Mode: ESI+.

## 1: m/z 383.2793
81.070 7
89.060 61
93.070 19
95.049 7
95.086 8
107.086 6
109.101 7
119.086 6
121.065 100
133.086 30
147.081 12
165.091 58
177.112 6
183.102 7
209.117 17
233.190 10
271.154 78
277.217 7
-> Ion formula C22H39O5+; adduct and structure open. Eluted at 10.5 min.
Fragment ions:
- 81.070 C6H9+
- 93.070 C7H9+
- 95.049 C6H7O+
- 95.086 C7H11+
- 107.086 C8H11+
- 109.101 C8H13+
- 119.086 C9H11+
- 121.065 C8H9O+
- 147.081 C10H11O+
- 165.091 C10H13O2+
- 183.102 C10H15O3+
- 209.117 C12H17O3+
- 233.190 C16H25O+
- 271.154 C14H23O5+
- 277.217 C18H29O2+

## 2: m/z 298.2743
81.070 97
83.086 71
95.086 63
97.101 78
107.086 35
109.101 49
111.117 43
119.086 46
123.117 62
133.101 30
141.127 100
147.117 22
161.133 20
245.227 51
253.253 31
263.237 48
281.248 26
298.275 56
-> Ion formula C18H36NO2+; adduct and structure open. Class: Fatty Acyls. Eluted at 10.5 min.
Fragment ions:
- 81.070 C6H9+
- 83.086 C6H11+
- 95.086 C7H11+
- 97.101 C7H13+
- 107.086 C8H11+
- 109.101 C8H13+
- 111.117 C8H15+
- 119.086 C9H11+
- 123.117 C9H15+
- 133.101 C10H13+
- 141.127 C9H17O+
- 147.117 C11H15+
- 161.133 C12H17+
- 245.227 C18H29+ (2 H2O + NH3 lost)
- 253.253 C17H33O+ (CH3NO lost)
- 263.237 C18H31O+ (H2O + NH3 lost)
- 281.248 C18H33O2+ (NH3 lost)
- 298.275 precursor

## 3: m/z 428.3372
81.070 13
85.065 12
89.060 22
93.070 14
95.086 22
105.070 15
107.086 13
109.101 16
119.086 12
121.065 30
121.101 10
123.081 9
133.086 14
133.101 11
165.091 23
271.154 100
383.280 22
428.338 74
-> Ion formula C24H46NO5+; adduct and structure open. Eluted at 10.5 min.
Fragment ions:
- 81.070 C6H9+
- 85.065 C5H9O+
- 93.070 C7H9+
- 95.086 C7H11+
- 105.070 C8H9+
- 107.086 C8H11+
- 109.101 C8H13+
- 119.086 C9H11+
- 121.065 C8H9O+
- 121.101 C9H13+
- 123.081 C8H11O+
- 133.101 C10H13+
- 165.091 C10H13O2+
- 271.154 C14H23O5+
- 383.280 C22H39O5+ (C2H7N lost)
- 428.338 precursor

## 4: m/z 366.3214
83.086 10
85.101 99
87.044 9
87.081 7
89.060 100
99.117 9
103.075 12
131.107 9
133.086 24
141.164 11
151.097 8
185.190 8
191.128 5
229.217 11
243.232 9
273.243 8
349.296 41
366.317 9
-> Ion C19H44NO5+, likely [M+NH4]+ of C19H40O5; structure open. Eluted at 11.0 min.
Fragment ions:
- 83.086 C6H11+
- 85.101 C6H13+
- 87.044 C4H7O2+
- 87.081 C5H11O+
- 99.117 C7H15+
- 103.075 C5H11O2+
- 131.107 C7H15O2+
- 141.164 C10H21+
- 151.097 C6H15O4+
- 185.190 C12H25O+
- 191.128 C9H19O4+
- 273.243 C16H33O3+ (C3H11NO2 lost)
- 349.296 C19H41O5+ (NH3 lost)

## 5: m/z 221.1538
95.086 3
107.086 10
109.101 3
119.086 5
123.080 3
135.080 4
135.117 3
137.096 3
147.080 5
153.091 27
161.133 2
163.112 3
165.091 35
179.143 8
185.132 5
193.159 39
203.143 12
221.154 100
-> Ion formula C14H21O2+; adduct and structure open. Eluted at 10.5 min.
Fragment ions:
- 95.086 C7H11+
- 107.086 C8H11+
- 109.101 C8H13+
- 119.086 C9H11+
- 123.080 C8H11O+ (C6H10O lost)
- 135.080 C9H11O+ (C5H10O lost)
- 135.117 C10H15+ (C4H6O2 lost)
- 137.096 C9H13O+ (C5H8O lost)
- 147.080 C10H11O+ (C4H10O lost)
- 153.091 C9H13O2+ (C5H8 lost)
- 161.133 C12H17+ (C2H4O2 lost)
- 163.112 C11H15O+ (C3H6O lost)
- 165.091 C10H13O2+ (C4H8 lost)
- 179.143 C12H19O+ (C2H2O lost)
- 185.132 C14H17+ (2 H2O lost)
- 193.159 C13H21O+ (CO lost)
- 203.143 C14H19O+ (H2O lost)
- 221.154 precursor

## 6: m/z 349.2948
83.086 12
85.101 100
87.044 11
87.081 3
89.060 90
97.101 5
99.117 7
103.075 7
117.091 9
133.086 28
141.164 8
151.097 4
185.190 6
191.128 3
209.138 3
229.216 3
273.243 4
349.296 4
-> Ion formula C19H41O5+; adduct and structure open. Eluted at 10.6 min.
Fragment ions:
- 83.086 C6H11+
- 85.101 C6H13+
- 87.044 C4H7O2+
- 97.101 C7H13+
- 99.117 C7H15+
- 103.075 C5H11O2+
- 117.091 C6H13O2+
- 141.164 C10H21+
- 151.097 C6H15O4+
- 185.190 C12H25O+
- 349.296 precursor

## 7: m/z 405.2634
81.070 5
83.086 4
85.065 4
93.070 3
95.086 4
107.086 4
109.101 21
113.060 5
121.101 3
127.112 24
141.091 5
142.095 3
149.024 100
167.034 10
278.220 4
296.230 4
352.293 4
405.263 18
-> Ion C24H37O5+, likely [M+H]+ of C24H36O5; structure open. Eluted at 10.5 min.
Chance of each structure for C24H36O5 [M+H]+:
- 2-O-octanoyl 1-O-octyl benzene-1,2-dicarboxylate, CCCCCCCCOC(=O)c1ccccc1C(=O)OC(=O)CCCCCCC: 7%
- CCCCC(CC)COC(=O)c1ccccc1C(=O)OCC(CC)CCC(C)=O (in silico): 5%
- CCCCCCCCOC(=O)c1ccccc1C(=O)OCCCCCCCC=O (in silico): 3%
- something else: 85%
Fragment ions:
- 81.070 C6H9+
- 83.086 C6H11+
- 95.086 C7H11+
- 109.101 C8H13+
- 113.060 C6H9O2+
- 127.112 C8H15O+
- 141.091 C8H13O2+
- 149.024 C8H5O3+
- 167.034 C8H7O4+
- 405.263 precursor

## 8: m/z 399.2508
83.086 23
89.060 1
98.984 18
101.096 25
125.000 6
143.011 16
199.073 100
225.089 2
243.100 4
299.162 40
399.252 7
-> Level 2: Tri(butoxyethyl)phosphate | C18H39O7P | [M+H]+ | C(CCC)OCCOP(=O)(OCCOCCCC)OCCOCCCC A positional isomer or stereoisomer could give the same spectrum. Eluted at 10.5 min.
Fragment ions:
- 83.086 C6H11+
- 98.984 H4O4P+
- 101.096 C6H13O+ (piece *CCOCCCC)
- 125.000 C2H6O4P+
- 143.011 C2H8O5P+
- 199.073 C6H16O5P+
- 225.089 C8H18O5P+
- 243.100 C8H20O6P+
- 299.162 C12H28O6P+ (piece *OP(=O)(OCCOCCCC)OCCOCCCC)
- 399.252 precursor

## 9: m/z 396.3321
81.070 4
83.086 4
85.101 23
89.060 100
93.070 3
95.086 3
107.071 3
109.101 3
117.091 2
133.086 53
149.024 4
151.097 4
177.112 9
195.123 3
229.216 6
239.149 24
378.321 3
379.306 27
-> Ion C20H46NO6+, likely [M+NH4]+ of C20H42O6; structure open. Eluted at 10.6 min.
Chance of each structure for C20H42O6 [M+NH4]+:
- 2-[2-[2-[2-(2-decoxyethoxy)ethoxy]ethoxy]ethoxy]ethanol, CCCCCCCCCCOCCOCCOCCOCCOCCO: 52%
- CCCCC(C)CCCCOCCOCCOCCOCCOCCO: 6%
- CCCCCCC(C)CCOCCOCCOCCOCCOCCO: 5%
- CC(C)CCCCCCCOCCOCCOCCOCCOCCO: 4%
- CCCCCC(C)CCCOCCOCCOCCOCCOCCO: 4%
- something else: 29%
Fragment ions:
- 85.101 C6H13+
- 89.060 C4H9O2+
- 133.086 C6H13O3+
- 151.097 C6H15O4+
- 177.112 C8H17O4+
- 239.149 C10H23O6+
- 379.306 C20H43O6+ (NH3 lost)

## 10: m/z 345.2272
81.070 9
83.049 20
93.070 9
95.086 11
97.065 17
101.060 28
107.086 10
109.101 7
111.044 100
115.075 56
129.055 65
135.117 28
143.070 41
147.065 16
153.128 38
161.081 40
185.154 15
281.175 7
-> Ion C18H33O6+, likely [M+H]+ of C18H32O6; structure open. Eluted at 10.5 min.
Fragment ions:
- 81.070 C6H9+
- 83.049 C5H7O+
- 93.070 C7H9+
- 95.086 C7H11+
- 97.065 C6H9O+
- 101.060 C5H9O2+
- 107.086 C8H11+
- 109.101 C8H13+
- 111.044 C6H7O2+
- 115.075 C6H11O2+
- 129.055 C6H9O3+
- 135.117 C10H15+
- 143.070 C7H11O3+
- 147.065 C6H11O4+
- 153.128 C10H17O+
- 161.081 C7H13O4+
- 185.154 C11H21O2+
- 281.175 C16H25O4+ (C2H8O2 lost)

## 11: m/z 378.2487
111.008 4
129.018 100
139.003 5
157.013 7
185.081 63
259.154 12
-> Putatively Tributyl citrate (C18H32O7, [M+NH4]+): CCCCOC(=O)CC(O)(CC(=O)OCCCC)C(=O)OCCCC Stereochemistry is not determined. Eluted at 10.6 min.
Fragment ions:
- 111.008 C5H3O3+
- 129.018 C5H5O4+
- 157.013 C6H5O5+
- 185.081 C9H13O4+
- 259.154 C13H23O5+

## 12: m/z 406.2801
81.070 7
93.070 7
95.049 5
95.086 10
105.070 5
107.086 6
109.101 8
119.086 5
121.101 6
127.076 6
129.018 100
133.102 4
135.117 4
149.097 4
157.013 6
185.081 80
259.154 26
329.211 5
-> Ion C20H40NO7+, likely [M+NH4]+ of C20H36O7; structure open. Eluted at 10.8 min.
Chance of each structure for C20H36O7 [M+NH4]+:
- CCCCCCOC(=O)C(O)(CC(=O)OCCCC)CC(=O)OCCCC: 28%
- CCCCCCOC(=O)CC(O)(CC(=O)OCCCC)C(=O)OCCCC (in silico): 15%
- tributyl 2-ethoxypropane-1,2,3-tricarboxylate, CCCCOC(=O)CC(CC(=O)OCCCC)(OCC)C(=O)OCCCC: 4%
- something else: 53%
Fragment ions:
- 81.070 C6H9+
- 93.070 C7H9+
- 95.049 C6H7O+
- 95.086 C7H11+
- 105.070 C8H9+
- 107.086 C8H11+
- 109.101 C8H13+
- 119.086 C9H11+
- 121.101 C9H13+
- 127.076 C7H11O2+
- 129.018 C5H5O4+
- 133.102 C10H13+
- 135.117 C10H15+
- 149.097 C10H13O+
- 157.013 C6H5O5+
- 185.081 C9H13O4+
- 259.154 C13H23O5+

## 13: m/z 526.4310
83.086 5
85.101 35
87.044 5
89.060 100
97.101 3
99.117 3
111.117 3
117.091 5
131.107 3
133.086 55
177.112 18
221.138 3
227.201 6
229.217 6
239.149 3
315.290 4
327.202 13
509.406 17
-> Ion C27H60NO8+, likely [M+NH4]+ of C27H56O8; structure open. Class: Organooxygen compounds. Eluted at 10.9 min.
Chance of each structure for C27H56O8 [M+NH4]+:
- CCCCCCCCCCCCCOCCOCCOCCOCCOCCOCCOCCO: 19%
- CCCCCCCCCCCC(C)OCCOCCOCCOCCOCCOCCOCCO (in silico): 10%
- something else: 71%
Fragment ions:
- 83.086 C6H11+
- 85.101 C6H13+
- 87.044 C4H7O2+
- 117.091 C6H13O2+
- 227.201 C14H27O2+
- 229.217 C14H29O2+
- 327.202 C14H31O8+
- 509.406 C27H57O8+ (NH3 lost)

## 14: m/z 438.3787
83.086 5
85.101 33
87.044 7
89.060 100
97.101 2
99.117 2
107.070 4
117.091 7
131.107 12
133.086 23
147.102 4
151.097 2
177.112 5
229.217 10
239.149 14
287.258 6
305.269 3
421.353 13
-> Ion C23H52NO6+, likely [M+NH4]+ of C23H48O6; structure open. Class: Organooxygen compounds. Eluted at 11.0 min.
Chance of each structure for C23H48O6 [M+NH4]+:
- 2-[2-[2-[2-(2-tridecoxyethoxy)ethoxy]ethoxy]ethoxy]ethanol, CCCCCCCCCCCCCOCCOCCOCCOCCOCCO: 30%
- something else: 70%
Fragment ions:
- 83.086 C6H11+
- 85.101 C6H13+
- 87.044 C4H7O2+
- 117.091 C6H13O2+
- 131.107 C7H15O2+
- 229.217 C14H29O2+
- 239.149 C10H23O6+
- 421.353 C23H49O6+ (NH3 lost)

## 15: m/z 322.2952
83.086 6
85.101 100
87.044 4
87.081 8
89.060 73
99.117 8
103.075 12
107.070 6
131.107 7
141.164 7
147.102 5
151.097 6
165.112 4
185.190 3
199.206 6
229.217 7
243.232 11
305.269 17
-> Ion C17H40NO4+, likely [M+NH4]+ of C17H36O4; structure open. Class: Organooxygen compounds. Eluted at 10.8 min.
Chance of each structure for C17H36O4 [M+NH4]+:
- 2-[2-(2-undecoxyethoxy)ethoxy]ethanol, CCCCCCCCCCCOCCOCCOCCO: 21%
- something else: 79%
Fragment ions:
- 83.086 C6H11+
- 85.101 C6H13+
- 87.044 C4H7O2+
- 87.081 C5H11O+
- 99.117 C7H15+
- 103.075 C5H11O2+
- 107.070 C4H11O3+
- 131.107 C7H15O2+
- 141.164 C10H21+
- 147.102 C7H15O3+
- 151.097 C6H15O4+
- 229.217 C14H29O2+ (C3H11NO2 lost)
- 243.232 C15H31O2+ (C2H9NO2 lost)
- 305.269 C17H37O4+ (NH3 lost)

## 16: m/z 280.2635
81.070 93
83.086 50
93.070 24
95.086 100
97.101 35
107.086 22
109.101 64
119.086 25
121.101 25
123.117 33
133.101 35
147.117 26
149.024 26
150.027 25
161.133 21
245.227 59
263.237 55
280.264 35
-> Ion formula C18H34NO+; adduct and structure open. Eluted at 10.7 min.
Fragment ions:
- 81.070 C6H9+
- 83.086 C6H11+
- 93.070 C7H9+
- 95.086 C7H11+
- 97.101 C7H13+
- 107.086 C8H11+
- 109.101 C8H13+
- 119.086 C9H11+
- 121.101 C9H13+
- 123.117 C9H15+
- 133.101 C10H13+
- 147.117 C11H15+
- 245.227 C18H29+ (H2O + NH3 lost)
- 263.237 C18H31O+ (NH3 lost)
- 280.264 precursor

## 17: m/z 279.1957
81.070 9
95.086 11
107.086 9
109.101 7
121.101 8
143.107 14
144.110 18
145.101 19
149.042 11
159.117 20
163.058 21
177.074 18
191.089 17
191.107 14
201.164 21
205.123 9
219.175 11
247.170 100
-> Ion formula C17H27O3+; adduct and structure open. Eluted at 10.4 min.
Fragment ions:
- 81.070 C6H9+
- 95.086 C7H11+
- 107.086 C8H11+
- 109.101 C8H13+
- 121.101 C9H13+
- 143.107 C8H15O2+
- 145.101 C11H13+
- 159.117 C12H15+
- 191.107 C12H15O2+ (C5H12O lost)
- 201.164 C15H21+ (C2H6O3 lost)
- 205.123 C13H17O2+ (C4H10O lost)
- 219.175 C15H23O+ (C2H4O2 lost)
- 247.170 C16H23O2+ (CH4O lost)

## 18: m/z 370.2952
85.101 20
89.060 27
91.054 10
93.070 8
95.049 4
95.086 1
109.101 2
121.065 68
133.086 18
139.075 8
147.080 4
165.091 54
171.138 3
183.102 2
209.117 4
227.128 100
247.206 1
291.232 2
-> Ion C21H40NO4+, likely [M+NH4]+ of C21H36O4; structure open. Eluted at 10.8 min.
Chance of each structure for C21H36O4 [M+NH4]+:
- CCCCCCC(C)(C)c1ccc(OCCOCCOCCO)cc1: 29%
- something else: 71%
Fragment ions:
- 85.101 C6H13+
- 91.054 C7H7+
- 93.070 C7H9+
- 95.049 C6H7O+
- 121.065 C8H9O+
- 139.075 C8H11O2+
- 147.080 C10H11O+
- 165.091 C10H13O2+
- 227.128 C12H19O4+

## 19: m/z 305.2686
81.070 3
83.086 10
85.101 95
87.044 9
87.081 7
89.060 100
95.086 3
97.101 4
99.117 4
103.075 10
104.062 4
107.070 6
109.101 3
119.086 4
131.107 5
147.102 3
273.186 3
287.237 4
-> Ion C17H37O4+, likely [M+H]+ of C17H36O4; structure open. Class: Organooxygen compounds. Eluted at 10.9 min.
Fragment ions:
- 83.086 C6H11+
- 85.101 C6H13+
- 87.044 C4H7O2+
- 87.081 C5H11O+
- 97.101 C7H13+
- 103.075 C5H11O2+
- 107.070 C4H11O3+
- 131.107 C7H15O2+

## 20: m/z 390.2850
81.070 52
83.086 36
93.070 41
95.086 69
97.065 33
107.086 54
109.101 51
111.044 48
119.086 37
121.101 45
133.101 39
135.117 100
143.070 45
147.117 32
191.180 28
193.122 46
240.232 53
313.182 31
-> Ion formula C20H40NO6+; adduct and structure open. Eluted at 10.5 min.
Fragment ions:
- 81.070 C6H9+
- 83.086 C6H11+
- 93.070 C7H9+
- 95.086 C7H11+
- 97.065 C6H9O+
- 107.086 C8H11+
- 109.101 C8H13+
- 111.044 C6H7O2+
- 119.086 C9H11+
- 121.101 C9H13+
- 133.101 C10H13+
- 135.117 C10H15+
- 143.070 C7H11O3+
- 147.117 C11H15+
- 191.180 C14H23+
- 193.122 C12H17O2+
- 240.232 C15H30NO+

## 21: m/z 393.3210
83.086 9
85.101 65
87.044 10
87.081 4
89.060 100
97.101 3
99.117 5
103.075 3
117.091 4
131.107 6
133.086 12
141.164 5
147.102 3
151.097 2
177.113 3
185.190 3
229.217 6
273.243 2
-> Ion formula C21H45O6+; adduct and structure open. Eluted at 10.6 min.
Fragment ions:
- 83.086 C6H11+
- 85.101 C6H13+
- 87.044 C4H7O2+
- 99.117 C7H15+
- 117.091 C6H13O2+
- 131.107 C7H15O2+
- 141.164 C10H21+
- 229.217 C14H29O2+

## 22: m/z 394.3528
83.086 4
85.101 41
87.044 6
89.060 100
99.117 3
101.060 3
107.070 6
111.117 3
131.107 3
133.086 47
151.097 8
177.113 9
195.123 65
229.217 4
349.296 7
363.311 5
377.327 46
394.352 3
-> Ion C21H48NO5+, likely [M+NH4]+ of C21H44O5; structure open. Eluted at 11.0 min.
Chance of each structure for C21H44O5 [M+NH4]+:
- 2-[2-[2-(2-tridecoxyethoxy)ethoxy]ethoxy]ethanol, CCCCCCCCCCCCCOCCOCCOCCOCCO: 39%
- 2-[2-[2-[2-(11-methyldodecoxy)ethoxy]ethoxy]ethoxy]ethanol, CC(C)CCCCCCCCCCOCCOCCOCCOCCO: 11%
- CCCCCCCCCC(C)CCOCCOCCOCCOCCO (in silico): 3%
- something else: 47%
Fragment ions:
- 83.086 C6H11+
- 85.101 C6H13+
- 87.044 C4H7O2+
- 107.070 C4H11O3+
- 151.097 C6H15O4+
- 195.123 C8H19O5+
- 349.296 C19H41O5+ (C2H7N lost)
- 363.311 C20H43O5+ (CH5N lost)
- 377.327 C21H45O5+ (NH3 lost)
- 394.352 precursor

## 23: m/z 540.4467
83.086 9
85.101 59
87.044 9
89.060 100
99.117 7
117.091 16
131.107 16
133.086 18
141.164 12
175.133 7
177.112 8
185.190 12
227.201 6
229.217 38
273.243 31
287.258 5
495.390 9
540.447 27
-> Ion C28H62NO8+, likely [M+NH4]+ of C28H58O8; structure open. Eluted at 10.8 min.
Fragment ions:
- 83.086 C6H11+
- 85.101 C6H13+
- 87.044 C4H7O2+
- 99.117 C7H15+
- 117.091 C6H13O2+
- 131.107 C7H15O2+
- 141.164 C10H21+
- 175.133 C9H19O3+
- 185.190 C12H25O+
- 227.201 C14H27O2+
- 229.217 C14H29O2+
- 273.243 C16H33O3+
- 287.258 C17H35O3+
- 495.390 C26H55O8+ (C2H7N lost)
- 540.447 precursor

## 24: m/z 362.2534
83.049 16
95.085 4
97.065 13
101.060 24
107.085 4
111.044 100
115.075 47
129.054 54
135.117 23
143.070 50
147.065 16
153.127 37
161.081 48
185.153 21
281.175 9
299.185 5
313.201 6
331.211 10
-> Ion C18H36NO6+, likely [M+NH4]+ of C18H32O6; structure open. Eluted at 10.5 min.
Fragment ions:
- 83.049 C5H7O+
- 97.065 C6H9O+
- 101.060 C5H9O2+
- 107.085 C8H11+
- 111.044 C6H7O2+
- 115.075 C6H11O2+
- 129.054 C6H9O3+
- 135.117 C10H15+
- 143.070 C7H11O3+
- 147.065 C6H11O4+
- 153.127 C10H17O+
- 161.081 C7H13O4+
- 185.153 C11H21O2+
- 281.175 C16H25O4+ (C2H11NO2 lost)
- 299.185 C16H27O5+ (C2H9NO lost)
- 313.201 C17H29O5+ (CH7NO lost)
- 331.211 C17H31O6+ (CH5N lost)

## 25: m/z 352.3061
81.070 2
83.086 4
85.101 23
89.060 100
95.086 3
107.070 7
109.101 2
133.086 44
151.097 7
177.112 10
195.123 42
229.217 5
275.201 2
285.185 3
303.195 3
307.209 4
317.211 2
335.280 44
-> Ion C18H42NO5+, likely [M+NH4]+ of C18H38O5; structure open. Eluted at 10.6 min.
Chance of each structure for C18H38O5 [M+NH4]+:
- 2-[2-[2-(2-decoxyethoxy)ethoxy]ethoxy]ethanol, CCCCCCCCCCOCCOCCOCCOCCO: 37%
- 2-[2-[2-[2-(8-methylnonoxy)ethoxy]ethoxy]ethoxy]ethanol, CC(C)CCCCCCCOCCOCCOCCOCCO: 5%
- something else: 58%
Fragment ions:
- 85.101 C6H13+
- 107.070 C4H11O3+
- 151.097 C6H15O4+
- 195.123 C8H19O5+
- 335.280 C18H39O5+ (NH3 lost)

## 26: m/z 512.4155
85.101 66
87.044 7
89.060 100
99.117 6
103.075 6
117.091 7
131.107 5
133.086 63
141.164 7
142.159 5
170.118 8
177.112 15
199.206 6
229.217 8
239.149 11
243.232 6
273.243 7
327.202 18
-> Ion formula C26H58NO8+; adduct and structure open. Eluted at 10.9 min.
Fragment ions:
- 85.101 C6H13+
- 87.044 C4H7O2+
- 89.060 C4H9O2+
- 99.117 C7H15+
- 103.075 C5H11O2+
- 117.091 C6H13O2+
- 131.107 C7H15O2+
- 133.086 C6H13O3+
- 141.164 C10H21+
- 170.118 C9H16NO2+
- 177.112 C8H17O4+
- 199.206 C13H27O+
- 229.217 C14H29O2+
- 239.149 C10H23O6+
- 243.232 C15H31O2+
- 273.243 C16H33O3+
- 327.202 C14H31O8+

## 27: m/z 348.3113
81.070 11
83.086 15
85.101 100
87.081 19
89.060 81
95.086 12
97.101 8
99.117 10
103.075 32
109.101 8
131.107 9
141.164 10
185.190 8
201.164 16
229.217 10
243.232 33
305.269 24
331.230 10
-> Ion formula C19H42NO4+; adduct and structure open. Eluted at 10.7 min.
Fragment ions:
- 81.070 C6H9+
- 83.086 C6H11+
- 85.101 C6H13+
- 87.081 C5H11O+
- 95.086 C7H11+
- 97.101 C7H13+
- 99.117 C7H15+
- 103.075 C5H11O2+
- 109.101 C8H13+
- 131.107 C7H15O2+
- 141.164 C10H21+
- 185.190 C12H25O+
- 229.217 C14H29O2+
- 243.232 C15H31O2+
- 305.269 C17H37O4+ (C2H5N lost)

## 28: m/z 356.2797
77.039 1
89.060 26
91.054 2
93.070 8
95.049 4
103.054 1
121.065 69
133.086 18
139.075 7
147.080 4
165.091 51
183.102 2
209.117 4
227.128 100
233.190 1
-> Ion formula C20H38NO4+; adduct and structure open. Eluted at 10.5 min.
Fragment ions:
- 93.070 C7H9+
- 121.065 C8H9O+
- 139.075 C8H11O2+
- 147.080 C10H11O+
- 165.091 C10H13O2+
- 227.128 C12H19O4+

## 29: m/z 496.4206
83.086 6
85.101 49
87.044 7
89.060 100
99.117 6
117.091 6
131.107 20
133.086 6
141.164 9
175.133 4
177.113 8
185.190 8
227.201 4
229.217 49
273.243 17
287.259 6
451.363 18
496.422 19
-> Ion C26H58NO7+, likely [M+NH4]+ of C26H54O7; structure open. Eluted at 10.8 min.
Fragment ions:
- 83.086 C6H11+
- 85.101 C6H13+
- 87.044 C4H7O2+
- 99.117 C7H15+
- 117.091 C6H13O2+
- 131.107 C7H15O2+
- 141.164 C10H21+
- 185.190 C12H25O+
- 229.217 C14H29O2+
- 451.363 C24H51O7+ (C2H7N lost)
- 496.422 precursor

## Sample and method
Source given for the study: environmental samples
Instrument: Q Exactive
Study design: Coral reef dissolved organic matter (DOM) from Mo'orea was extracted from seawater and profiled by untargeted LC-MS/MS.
Setting: coral reef, Mo'orea
Method: Q Exactive LC-MS/MS, PPL extract
Material: seawater DOM (PPL extract)
Project: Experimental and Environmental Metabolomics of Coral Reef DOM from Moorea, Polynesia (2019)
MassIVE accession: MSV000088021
